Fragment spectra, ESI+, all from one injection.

{"spectrum": "F1", "charge_state": "1+", "precursor_mz": 266.1033, "ms2": [[110.9767, 5], [130.0656, 9, "C9H8N+"], [131.0731, 8], [132.0812, 6, "C9H10N+"], [158.0599, 14], [159.0681, 41, "C10H9NO+•"], [160.0757, 36, "C10H10NO+"], [161.0789, 4], [170.0615, 6, "C11H8NO+ (loss of C2H8O4)"], [172.0778, 15, "C11H10NO+ (loss of C2H6O4)"], [173.0846, 5], [174.0568, 5, "C10H8NO2+ (loss of C3H8O3)"], [175.0640, 4], [184.0767, 24, "C12H10NO+ (loss of CH6O4)"], [186.0555, 9, "C11H8NO2+ (loss of C2H8O3)"], [188.0715, 100, "C11H10NO2+ (loss of C2H6O3)"], [189.0768, 15], [200.0721, 6, "C12H10NO2+ (loss of CH6O3)"], [202.0873, 15, "C12H12NO2+ (loss of CH2O2 + H2O)"], [212.0717, 10, "C13H10NO2+ (loss of 3 H2O)"], [230.0831, 13, "C13H12NO3+ (loss of 2 H2O)"], [248.0935, 9, "C13H14NO4+ (loss of H2O)"]]}
Assignment: C13H16NO5+; most likely C13H15NO5 as [M+H]+. No structure assigned. Estimated probability 0.99. tR 0.5 min.
Possible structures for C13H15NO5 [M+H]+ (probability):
0.07 O=c1cc(C(O)C(O)C(O)CO)[nH]c2ccccc12 (in silico)
0.04 CC#Cc1[nH]c(=O)ccc1C1OC(CO)C(O)C1O
0.89 not listed

{"spectrum": "F2", "charge_state": "1+", "precursor_mz": 144.1028, "ms2": [[70.0661, 9, "C4H8N+ (loss of C3H6O2)"], [82.0672, 5], [84.0816, 12, "C5H10N+ (loss of C2H4O2)"], [96.0819, 22, "C6H10N+ (loss of CH4O2)"], [97.0292, 4], [97.0892, 36], [98.0612, 17, "C5H8NO+ (loss of C2H6O)"], [99.0687, 18], [112.0760, 5, "C6H10NO+ (loss of CH4O)"], [126.0921, 100, "C7H12NO+ (loss of H2O)"], [127.0995, 34], [144.1028, 91, "C7H14NO2+ precursor"]]}
Assignment: The ion is C7H14NO2+. Estimated probability 1.00. tR 0.3 min.

{"spectrum": "F3", "charge_state": "1+", "precursor_mz": 365.1065, "ms2": [[69.0353, 3], [85.0309, 3], [97.0301, 5, "C5H5O2+"], [119.0488, 3], [123.0456, 7, "C7H7O2+"], [124.0483, 5], [127.0408, 5, "C6H7O3+"], [128.1074, 2], [136.0771, 16], [137.0818, 6], [147.0461, 4, "C9H7O2+"], [155.0310, 4], [165.0557, 17, "C9H9O3+"], [166.0597, 7], [182.0834, 13], [183.0880, 6], [184.0602, 3], [184.0965, 3], [185.0433, 10, "C6H10NaO5+"], [203.0534, 58, "C6H12NaO6+"], [204.0549, 5], [214.1091, 3], [232.1185, 3], [275.0799, 3, "C11H15O8+ (loss of CH7NaO3)"], [306.1573, 3], [327.1560, 4], [347.0990, 6, "C12H20NaO10+ (loss of H2O)"], [365.1070, 100, "C12H22NaO11+ precursor"]]}
Assignment: The ion is C12H22NaO11+. Estimated probability 0.99. tR 0.3 min.

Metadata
Source given for the study: food metagenome
Mass spectrometer: maXis
Run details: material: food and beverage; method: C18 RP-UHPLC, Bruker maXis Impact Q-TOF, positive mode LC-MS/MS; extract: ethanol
Data set: Global Foodomics dataset 3500
Tags: food
